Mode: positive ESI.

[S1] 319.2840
    81.0701|6.6%
    83.0858|2.7%
    85.1013|17.6% = C6H13+
    86.1046|2.0%
    89.0598|100.0%
    90.0630|4.5%
    95.0856|7.1%
    97.1010|2.7% = C7H13+
    107.0702|5.0% = C4H11O3+
    109.1012|4.5%
    123.1168|2.4%
    133.0859|18.4%
    135.1170|2.1%
    151.0965|32.1% = C6H15O4+
    152.0999|2.6%
    184.8888|9.9%
    252.1380|3.2%
Which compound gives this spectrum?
Tentative: Triethylene Glycol Monododecyl Ether (C18H38O4, [M+H]+), CCCCCCCCCCCCOCCOCCOCCO, or a close isomer. Chain isomers are possible. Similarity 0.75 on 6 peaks. RT = 10.9 min

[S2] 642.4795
    85.1013|35.3% = C6H13+
    87.0440|27.2% = C4H7O2+
    89.0597|100.0% = C4H9O2+
    90.0632|3.8%
    99.1165|7.0% = C7H15+
    111.1167|3.8%
    116.0706|6.6%
    117.0543|6.3% = C5H9O3+
    117.0909|14.6% = C6H13O2+
    133.0859|64.2% = C6H13O3+
    134.0895|3.0%
    161.0800|5.2% = C7H13O4+
    177.1119|24.5% = C8H17O4+
    205.1071|21.8% = C9H17O5+
    371.1620|7.6%
    415.2528|10.4% = C18H39O10+
    447.3452|3.7%
    642.4813|24.4% = precursor
Identity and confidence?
Likely formula C32H64O11 ([M+NH4]+, ion C32H68NO11+). Likely class: Carboxylic acids and derivatives. (p = 0.96). RT = 11.1 min

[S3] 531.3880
    91.0542|0.8%
    95.0857|0.9%
    119.0855|35.4% = C9H11+
    120.0889|3.0%
    133.0645|3.9% = C9H9O+
    220.7467|0.7%
    250.1778|2.6%
    254.9824|0.7%
    259.3238|0.7%
    490.9660|1.3%
    529.1208|0.7%
    531.3864|100.0% = precursor
Identity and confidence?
Likely formula C27H56O8 ([M+Na]+, ion C27H56NaO8+). Likely class: Organooxygen compounds. Another ion of the same compound would help confirm this. (p = 0.92). RT = 11.0 min

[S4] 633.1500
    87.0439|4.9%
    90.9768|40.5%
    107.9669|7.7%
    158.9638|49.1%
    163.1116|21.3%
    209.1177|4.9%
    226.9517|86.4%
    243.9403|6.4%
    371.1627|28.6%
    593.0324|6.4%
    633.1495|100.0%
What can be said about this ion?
No annotation. RT = 11.5 min

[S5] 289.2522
    95.0853|3.0% = C7H11+
    107.0853|6.4% = C8H11+
    121.1012|13.7% = C9H13+
    124.0869|7.7%
    135.1165|12.6% = C10H15+
    145.1010|3.4% = C11H13+
    149.1324|3.4% = C11H17+
    159.1169|3.3% = C12H15+
    163.1119|6.4% = C11H15O+
    166.0976|12.7%
    177.1276|6.6% = C12H17O+
    177.1637|3.2% = C13H21+
    191.1428|6.9% = C13H19O+ loss of C7H14
    205.1591|7.6% = C14H21O+ loss of C6H12
    219.1752|6.8% = C15H23O+ loss of C5H10
    233.1895|6.4% = C16H25O+ loss of C4H8
    271.2427|3.5% = C20H31+ loss of H2O
    289.2520|100.0% = precursor
Which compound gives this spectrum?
The ion is C20H33O+. (p = 1.00). RT = 11.5 min

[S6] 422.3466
    82.9451|9.1%
    85.1013|22.6% = C6H13+
    89.0598|94.5%
    90.9766|12.7%
    107.0704|6.5% = C4H11O3+
    133.0859|53.0%
    146.9814|5.9%
    149.0233|6.9%
    151.0974|7.5% = C6H15O4+
    158.9643|6.0%
    177.1125|11.8%
    195.1227|100.0% = C8H19O5+
    196.1261|10.9%
    218.9200|6.9%
    223.1180|16.1% = C9H19O6+
    342.2692|6.1%
    377.3263|21.3% = C21H45O5+ loss of CH3NO
    378.3304|8.2%
Best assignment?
Likely formula C22H44O6 ([M+NH4]+, ion C22H48NO6+). Likely class: Carboxylic acids and derivatives. (p = 0.91). RT = 11.2 min.
Possible structures for C22H44O6 [M+NH4]+ (probability): CCCCCCCCCCCCCOCCOCCOCCOCCOC=O (in silico), p=0.12; not listed, p=0.88

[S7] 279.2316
    83.0856|4.8% = C6H11+
    85.1014|9.9% = C6H13+
    95.0854|7.2% = C7H11+
    97.0649|7.1% = C6H9O+
    97.1013|5.1% = C7H13+
    109.1013|4.5% = C8H13+
    111.0805|9.4% = C7H11O+
    121.1012|6.5% = C9H13+
    123.1167|4.5% = C9H15+
    125.0960|14.9% = C8H13O+
    135.1167|5.9% = C10H15+
    139.1117|32.3% = C9H15O+
    153.1275|11.0% = C10H17O+
    167.1431|14.9% = C11H19O+
    181.1584|10.3% = C12H21O+ loss of C6H10O
    195.1742|12.5% = C13H23O+ loss of C5H8O
    209.1906|2.7% = C14H25O+ loss of C4H6O
    279.2315|100.0% = precursor
Annotation?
The ion is C18H31O2+. (p = 0.97). RT = 11.4 min

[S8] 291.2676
    83.0856|4.2% = C6H11+
    95.0857|8.0% = C7H11+
    97.1012|4.1% = C7H13+
    109.1012|8.6% = C8H13+
    121.1010|4.0% = C9H13+
    123.0802|4.3% = C8H11O+
    123.1171|7.3% = C9H15+
    135.1167|4.0% = C10H15+
    137.0960|12.5% = C9H13O+
    137.1324|4.1% = C10H17+
    151.1118|23.8% = C10H15O+
    165.1268|9.6% = C11H17O+
    179.1435|13.0% = C12H19O+
    193.1584|10.9% = C13H21O+ loss of C7H14
    207.1742|16.3% = C14H23O+ loss of C6H12
    221.1906|8.3% = C15H25O+ loss of C5H10
    235.2053|6.3% = C16H27O+ loss of C4H8
    291.2675|100.0% = precursor
Annotation?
The ion is C20H35O+. (p = 1.00). RT = 11.6 min

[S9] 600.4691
    85.1013|16.9% = C6H13+
    87.0442|6.8% = C4H7O2+
    89.0598|100.0% = C4H9O2+
    90.0630|4.3%
    97.1013|4.1% = C7H13+
    99.1167|2.4%
    111.1169|2.8%
    117.0910|7.5% = C6H13O2+
    133.0859|52.8% = C6H13O3+
    134.0891|3.3%
    177.1121|17.8% = C8H17O4+
    221.1389|3.0%
    257.2473|6.3% = C16H33O2+
    301.2731|3.6%
    415.2537|2.3%
    447.3476|3.6%
    583.4406|4.2% = C30H63O10+ loss of NH3
    584.4457|2.6%
What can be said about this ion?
Likely formula C30H62O10 ([M+NH4]+, ion C30H66NO10+). Likely class: Organooxygen compounds. (p = 0.97). RT = 10.8 min.
Possible structures for C30H62O10 [M+NH4]+ (probability): CCCCCCCCCCOCC(C)OCC(C)OCCOCCOCCOCCOCCOCCOCCO, p=0.51; Polidocanol, CCCCCCCCCCCCOCCOCCOCCOCCOCCOCCOCCOCCOCCO, p=0.03; not listed, p=0.46

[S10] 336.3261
    81.0701|93.8% = C6H9+
    83.0857|59.9% = C6H11+
    90.9767|30.6%
    93.0700|21.3% = C7H9+
    95.0856|100.0% = C7H11+
    97.1013|59.1% = C7H13+
    107.0856|24.0% = C8H11+
    109.1012|76.5% = C8H13+
    121.1012|32.6% = C9H13+
    123.1169|36.8% = C9H15+
    133.1013|20.7% = C10H13+
    135.1169|29.1% = C10H15+
    147.1169|24.8% = C11H15+
    158.9642|21.5%
    301.2883|42.3% = C22H37+ loss of H2O + NH3
    319.2993|86.1% = C22H39O+ loss of NH3
    320.3029|25.3%
    336.3265|35.0% = precursor
Best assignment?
Likely formula C22H41NO ([M+H]+, ion C22H42NO+). (p = 0.94). RT = 11.3 min

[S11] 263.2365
    79.0544|11.3% = C6H7+
    81.0700|77.2% = C6H9+
    83.0857|11.7% = C6H11+
    93.0699|15.5% = C7H9+
    95.0856|83.2% = C7H11+
    107.0856|12.8% = C8H11+
    109.1012|55.4% = C8H13+
    121.1012|18.5% = C9H13+
    123.1168|27.5% = C9H15+
    133.1011|16.8% = C10H13+
    135.1167|13.4% = C10H15+
    137.1323|12.5% = C10H17+
    147.1167|13.9% = C11H15+
    149.1325|11.9% = C11H17+
    161.1326|14.3% = C12H17+
    175.1480|11.8% = C13H19+ loss of C5H12O
    245.2262|36.5% = C18H29+ loss of H2O
    263.2366|100.0% = precursor
Best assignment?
The ion is C18H31O+. Likely class: Fatty Acyls. (p = 1.00). RT = 10.9 min

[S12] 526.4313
    85.1013|15.9% = C6H13+
    87.0441|4.8% = C4H7O2+
    89.0598|100.0%
    90.0631|4.2%
    97.1012|4.1% = C7H13+
    111.1170|2.5%
    117.0909|4.9% = C6H13O2+
    133.0859|58.5%
    134.0892|4.4%
    177.1121|18.0%
    221.1384|2.8%
    271.2629|4.5% = C17H35O2+
    315.2892|2.5%
    327.2006|11.1% = C14H31O8+
    447.3458|4.0%
    485.1011|2.5%
    509.4048|8.9% = C27H57O8+ loss of NH3
    510.4074|3.6%
Best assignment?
Likely formula C27H56O8 ([M+NH4]+, ion C27H60NO8+). Likely class: Organooxygen compounds. (p = 0.96). RT = 11.1 min.
Possible structures for C27H56O8 [M+NH4]+ (probability): CCCCCCCCCCCCCOCCOCCOCCOCCOCCOCCOCCO, p=0.19; CCCCCCCCCCCC(C)OCCOCCOCCOCCOCCOCCOCCO (in silico), p=0.10; not listed, p=0.71

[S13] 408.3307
    85.1012|17.7% = C6H13+
    89.0598|100.0%
    97.1011|8.2% = C7H13+
    116.0528|6.9%
    117.0547|34.1% = C5H9O3+
    133.0860|39.3%
    149.0235|7.2%
    150.0268|6.3%
    151.0963|7.4% = C6H15O4+
    156.1385|24.5% = C9H18NO+
    172.1154|8.1%
    177.1119|15.8%
    195.1227|57.0% = C8H19O5+
    251.0463|19.2%
    326.3054|17.7% = C20H40NO2+ loss of CH6O4
    363.3099|38.8% = C20H43O5+ loss of CH3NO
    367.2390|6.2%
    368.3892|27.6%
Identity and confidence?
The ion is C21H46NO6+. Likely class: Carboxylic acids and derivatives. (p = 0.91). RT = 11.2 min

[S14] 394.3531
    85.1013|14.0% = C6H13+
    89.0598|100.0%
    90.0631|5.1%
    107.0703|8.9% = C4H11O3+
    133.0859|49.6%
    134.0891|3.9%
    151.0965|9.4% = C6H15O4+
    177.1122|11.2%
    195.1227|91.3% = C8H19O5+
    196.1262|9.4%
    377.3267|16.2% = C21H45O5+ loss of NH3
    378.3287|5.3%
What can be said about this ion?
Likely formula C21H44O5 ([M+NH4]+, ion C21H48NO5+). Likely class: Organooxygen compounds. (p = 0.97). RT = 11.0 min.
Possible structures for C21H44O5 [M+NH4]+ (probability): 2-[2-[2-(2-tridecoxyethoxy)ethoxy]ethoxy]ethanol, CCCCCCCCCCCCCOCCOCCOCCOCCO, p=0.30; 2-[2-[2-[2-(11-methyldodecoxy)ethoxy]ethoxy]ethoxy]ethanol, CC(C)CCCCCCCCCCOCCOCCOCCOCCO, p=0.05; not listed, p=0.65

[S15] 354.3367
    81.0701|60.9% = C6H9+
    83.0857|77.8% = C6H11+
    85.1013|12.8% = C6H13+
    95.0855|57.3% = C7H11+
    97.1012|100.0% = C7H13+
    109.1012|36.0% = C8H13+
    111.1168|55.2% = C8H15+
    121.1011|19.8% = C9H13+
    123.1168|27.2% = C9H15+
    125.1324|21.1% = C9H17+
    135.1167|16.5% = C10H15+
    141.1273|23.6% = C9H17O+
    149.1326|11.5% = C11H17+
    161.1326|11.7%
    301.2883|15.7%
    319.2992|33.4% = C22H39O+ loss of H2O + NH3
    337.3089|15.1% = C22H41O2+ loss of NH3
    354.3370|31.2% = precursor
Annotation?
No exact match. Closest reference: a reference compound, NCCCCCCCCCCCCCCCC(=O)C1CCCCC1 ([M+H]+ 338.3417), shifted by +15.9949 (+O). (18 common, 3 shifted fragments) Likely C22H43NO2, observed as [M+H]+. The formula is firmer than the structure. RT = 11.2 min

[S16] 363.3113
    85.1013|17.3% = C6H13+
    87.0442|3.9%
    89.0598|100.0%
    90.0630|4.1%
    90.9767|42.7%
    97.1012|2.8%
    107.0701|7.3% = C4H11O3+
    111.1169|45.7% = C8H15+
    129.1273|6.1% = C8H17O+
    133.0859|37.7%
    151.0966|10.5% = C6H15O4+
    158.9642|22.5%
    177.1118|5.1%
    191.1276|9.3% = C9H19O4+
    195.1227|17.2% = C8H19O5+
    226.9512|5.6%
    235.1177|19.3%
    251.0474|4.5%
Best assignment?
Likely formula C20H42O5 ([M+H]+, ion C20H43O5+). Likely class: Organooxygen compounds. (p = 0.94). RT = 10.9 min.
Possible structures for C20H42O5 [M+H]+ (probability): 3,6,9,12-Tetraoxatetracosan-1-ol, CCCCCCCCCCCCOCCOCCOCCOCCO, p=0.30; 2-[2-[2-[2-(3-methylundecoxy)ethoxy]ethoxy]ethoxy]ethanol, CCCCCCCCC(C)CCOCCOCCOCCOCCO, p=0.03; 2-[2-[2-(2-dodecan-2-yloxyethoxy)ethoxy]ethoxy]ethanol, CCCCCCCCCCC(C)OCCOCCOCCOCCO, p=0.03; not listed, p=0.64

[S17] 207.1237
    80.9481|5.8%
    81.0424|4.4%
    83.0605|14.0% = C4H7N2+
    84.0444|5.0% = C4H6NO+
    107.0605|3.6%
    124.0869|29.0% = C6H10N3+ loss of C4H5NO
    125.0710|5.1% = C6H9N2O+ loss of C4H6N2
    125.0816|2.3%
    148.0871|28.5% = C8H10N3+ loss of C2H5NO
    149.0707|6.6% = C8H9N2O+ loss of C2H6N2
    149.1078|2.3%
    150.0664|7.1% = C7H8N3O+ loss of C3H7N
    165.1136|100.0% = C8H13N4+ loss of C2H2O
    166.0975|38.4% = C8H12N3O+ loss of C2H3N
    166.1187|8.9%
    167.0795|4.6%
    190.0975|10.1% = C10H12N3O+ loss of NH3
    207.1243|34.3% = precursor
Identity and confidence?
The ion is C10H15N4O+. (p = 1.00). RT = 11.4 min

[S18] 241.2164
    79.0545|3.2% = C6H7+
    81.0700|4.9% = C6H9+
    83.0492|2.1% = C5H7O+
    83.0857|0.9% = C6H11+
    85.0648|5.6% = C5H9O+
    85.1012|6.1% = C6H13+
    93.0698|7.5% = C7H9+
    95.0857|3.8% = C7H11+
    97.0649|10.1% = C6H9O+
    100.1122|1.0%
    107.0855|6.3% = C8H11+
    109.1011|1.9% = C8H13+
    111.0804|10.9% = C7H11O+
    114.9614|1.0%
    115.0755|2.8% = C6H11O2+
    121.1011|4.5% = C9H13+
    135.1167|2.0%
    241.2162|100.0% = precursor
Identity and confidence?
Likely formula C15H28O2 ([M+H]+, ion C15H29O2+). (p = 0.94). RT = 11.0 min.
Possible structures for C15H28O2 [M+H]+ (probability): pentadecane-2,5-dione, CCCCCCCCCCC(=O)CCC(C)=O, p=0.15; not listed, p=0.85

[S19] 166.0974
    84.0445|4.8% = C4H6NO+ loss of C4H6N2
    124.0869|100.0% = C6H10N3+ loss of C2H2O
    125.0710|9.0% = C6H9N2O+ loss of C2H3N
    125.0822|10.7%
    125.0905|7.6%
    166.0974|33.3% = precursor
Annotation?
The ion is C8H12N3O+. (p = 0.99). RT = 11.5 min

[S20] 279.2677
    83.0856|5.8% = C6H11+
    85.1014|7.7% = C6H13+
    95.0855|6.7% = C7H11+
    97.0648|5.5% = C6H9O+
    107.0855|6.9% = C8H11+
    109.1012|6.5% = C8H13+
    111.0805|8.8% = C7H11O+
    121.1013|6.6% = C9H13+
    125.0962|23.7% = C8H13O+
    139.1117|38.1% = C9H15O+
    153.1274|16.4% = C10H17O+
    167.1431|19.8% = C11H19O+
    181.1586|8.8% = C12H21O+ loss of C7H14
    195.1742|13.2% = C13H23O+ loss of C6H12
    209.1904|7.8% = C14H25O+ loss of C5H10
    223.2057|6.4% = C15H27O+ loss of C4H8
    237.2210|8.1% = C16H29O+ loss of C3H6
    279.2677|100.0% = precursor
Which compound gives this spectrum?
The ion is C19H35O+. (p = 0.98). RT = 11.5 min

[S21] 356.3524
    81.0700|29.5% = C6H9+
    83.0856|41.2% = C6H11+
    95.0856|35.2% = C7H11+
    97.1012|48.9% = C7H13+
    100.0757|12.8% = C5H10NO+
    109.1013|19.6% = C8H13+
    111.0805|12.9% = C7H11O+
    111.1167|22.4% = C8H15+
    114.0915|14.1% = C6H12NO+
    121.1012|20.2% = C9H13+
    123.1166|13.0% = C9H15+
    135.1169|22.1% = C10H15+
    149.1324|17.3% = C11H17+
    303.3037|26.9% = C22H39+ loss of 2 H2O + NH3
    321.3141|33.9% = C22H41O+ loss of H2O + NH3
    322.3174|13.4%
    338.3412|100.0% = C22H44NO+ loss of H2O
    339.3456|32.0%
What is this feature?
Likely formula C22H45NO2 ([M+H]+, ion C22H46NO2+). Likely class: Fatty Acyls. (p = 0.89). RT = 11.2 min

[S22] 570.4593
    83.0858|3.2% = C6H11+
    85.1013|28.9% = C6H13+
    87.0442|6.5% = C4H7O2+
    89.0598|100.0% = C4H9O2+
    90.0629|3.6%
    99.1168|3.5% = C7H15+
    103.0389|6.3%
    111.1169|4.2% = C8H15+
    113.1324|3.5% = C8H17+
    117.0909|7.4% = C6H13O2+
    133.0858|67.7% = C6H13O3+
    134.0893|4.9%
    177.1120|24.5% = C8H17O4+
    221.1383|4.7% = C10H21O5+
    371.2284|8.0% = C16H35O9+
    447.3469|4.8%
    553.4311|11.1% = C29H61O9+ loss of NH3
    554.4336|4.7%
Best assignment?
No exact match. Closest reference: Polidocanol, CCCCCCCCCCCCOCCOCCOCCOCCOCCOCCOCCOCCOCCO ([M+NH4]+ 600.4681), shifted by -30.0106 (-CH2O). (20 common, 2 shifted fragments) Ion C29H64NO9+, neutral C29H60O9. The link is tentative. RT = 10.8 min

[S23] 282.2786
    81.0700|38.8% = C6H9+
    83.0856|69.3% = C6H11+
    93.0699|18.3% = C7H9+
    95.0855|45.1% = C7H11+
    97.0648|20.9% = C6H9O+
    97.1012|70.2% = C7H13+
    100.0757|26.0% = C5H10NO+
    107.0855|21.5% = C8H11+
    109.1012|28.6% = C8H13+
    111.0804|22.0% = C7H11O+
    111.1168|33.6% = C8H15+
    114.0913|27.5% = C6H12NO+
    121.1011|31.9% = C9H13+
    135.1167|39.6% = C10H15+
    149.1325|29.0% = C11H17+
    247.2418|46.8% = C18H31+ loss of H2O + NH3
    265.2520|38.4% = C18H33O+ loss of NH3
    282.2786|100.0% = precursor
Best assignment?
The ion is C18H36NO+. Likely class: Fatty Acyls. Possibly formed in the source. (p = 1.00). RT = 11.2 min

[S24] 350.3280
    81.0700|4.2% = C6H9+
    85.1013|31.8% = C6H13+
    89.0598|76.6%
    90.0627|3.6%
    93.0699|2.8%
    95.0855|4.8% = C7H11+
    99.1170|3.3%
    107.0703|4.8% = C4H11O3+
    107.0854|2.3%
    109.1014|4.2% = C8H13+
    121.1012|3.9%
    133.0859|19.1%
    135.1169|2.6%
    151.0965|100.0% = C6H15O4+
    152.1000|8.3%
    333.2750|4.5%
    333.3013|6.8% = C19H41O4+ loss of NH3
    334.3029|2.4%
What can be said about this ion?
Likely formula C19H40O4 ([M+NH4]+, ion C19H44NO4+). Likely class: Organooxygen compounds. (p = 0.92). RT = 10.9 min.
Possible structures for C19H40O4 [M+NH4]+ (probability): 2-[2-(2-tridecoxyethoxy)ethoxy]ethanol, CCCCCCCCCCCCCOCCOCCOCCO, p=0.50; 2-[2-(2-tridecan-2-yloxyethoxy)ethoxy]ethanol, CCCCCCCCCCCC(C)OCCOCCOCCO, p=0.09; not listed, p=0.41

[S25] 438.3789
    81.0699|2.9%
    85.1013|11.5% = C6H13+
    89.0597|100.0%
    90.0630|5.2%
    95.0855|3.7%
    107.0701|2.3%
    133.0858|75.3%
    134.0891|5.2%
    151.0967|5.8% = C6H15O4+
    177.1121|12.7%
    195.1225|5.1% = C8H19O5+
    239.1488|66.3% = C10H23O6+
    240.1522|10.9%
    261.2217|2.4%
    357.1472|3.1%
    421.3520|9.3% = C23H49O6+ loss of NH3
    422.3564|3.3%
What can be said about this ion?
Likely formula C23H48O6 ([M+NH4]+, ion C23H52NO6+). Likely class: Organooxygen compounds. (p = 0.99). RT = 11.0 min.
Possible structures for C23H48O6 [M+NH4]+ (probability): 2-[2-[2-[2-(2-tridecoxyethoxy)ethoxy]ethoxy]ethoxy]ethanol, CCCCCCCCCCCCCOCCOCCOCCOCCOCCO, p=0.30; not listed, p=0.70

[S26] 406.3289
    135.0026|2.5%
    184.8886|1.7%
    360.3236|67.8% = C22H43NNaO+ loss of CH2O2
    361.3271|23.9%
    406.3292|100.0% = precursor
What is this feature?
Likely formula C23H45NO3 ([M+Na]+, ion C23H45NNaO3+). Another ion of the same compound would help confirm this. (p = 0.92). RT = 11.5 min

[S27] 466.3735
    85.1013|25.2% = C6H13+
    87.0441|56.9% = C4H7O2+
    89.0597|100.0%
    90.0633|5.4%
    99.1168|4.0% = C7H15+
    133.0858|73.9%
    134.0892|4.3%
    151.0969|7.5% = C6H15O4+
    177.1119|14.5%
    195.1227|4.7% = C8H19O5+
    239.1488|68.7% = C10H23O6+
    240.1525|8.5%
    334.2715|20.5%
    399.1776|12.1%
    421.3514|18.2% = C23H49O6+ loss of CH3NO
    422.3542|6.6%
    447.3497|4.0%
    466.3713|3.9% = precursor
What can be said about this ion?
Likely formula C24H48O7 ([M+NH4]+, ion C24H52NO7+). Likely class: Carboxylic acids and derivatives. (p = 0.93). RT = 11.2 min

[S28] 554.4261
    85.1013|25.4% = C6H13+
    87.0442|7.0% = C4H7O2+
    89.0598|100.0% = C4H9O2+
    91.0575|19.1%
    133.0859|87.3% = C6H13O3+
    177.1121|26.1% = C8H17O4+
    205.1077|8.2% = C9H17O5+
    223.0640|19.1%
    225.0429|14.7%
    285.0091|16.5%
    286.0092|8.4%
    299.0609|15.3%
    327.2010|40.2% = C14H31O8+
    355.0706|21.7%
    356.0712|10.5%
    371.1015|9.5%
    509.4055|7.0% = C27H57O8+ loss of CH3NO
    554.4247|14.5% = precursor
What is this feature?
Likely formula C28H56O9 ([M+NH4]+, ion C28H60NO9+). Likely class: Carboxylic acids and derivatives. (p = 0.90). RT = 11.2 min.
Possible structures for C28H56O9 [M+NH4]+ (probability): CCCCCCCCCCCCCOCCOCCOCCOCCOCCOCCOCCOC=O (in silico), p=0.14; not listed, p=0.86

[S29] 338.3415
    81.0700|51.6% = C6H9+
    83.0857|78.6% = C6H11+
    93.0701|20.1% = C7H9+
    95.0855|54.5% = C7H11+
    97.0649|21.2% = C6H9O+
    97.1012|82.0% = C7H13+
    100.0759|22.3% = C5H10NO+
    107.0855|19.7% = C8H11+
    109.1012|35.5% = C8H13+
    111.1168|35.1% = C8H15+
    114.0915|27.3% = C6H12NO+
    121.1011|32.3% = C9H13+
    123.1167|22.5% = C9H15+
    135.1168|36.7% = C10H15+
    149.1324|31.2% = C11H17+
    303.3038|30.1% = C22H39+ loss of H2O + NH3
    321.3136|36.4% = C22H41O+ loss of NH3
    338.3413|100.0% = precursor
Annotation?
The ion is C22H44NO+. Likely class: Fatty Acyls. (p = 1.00). RT = 11.2 min

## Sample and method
MS platform: Q Exactive
Run type: blank
Method: positive mode
Study: Marine DOM Hawaii K-Bay Survey
Keywords: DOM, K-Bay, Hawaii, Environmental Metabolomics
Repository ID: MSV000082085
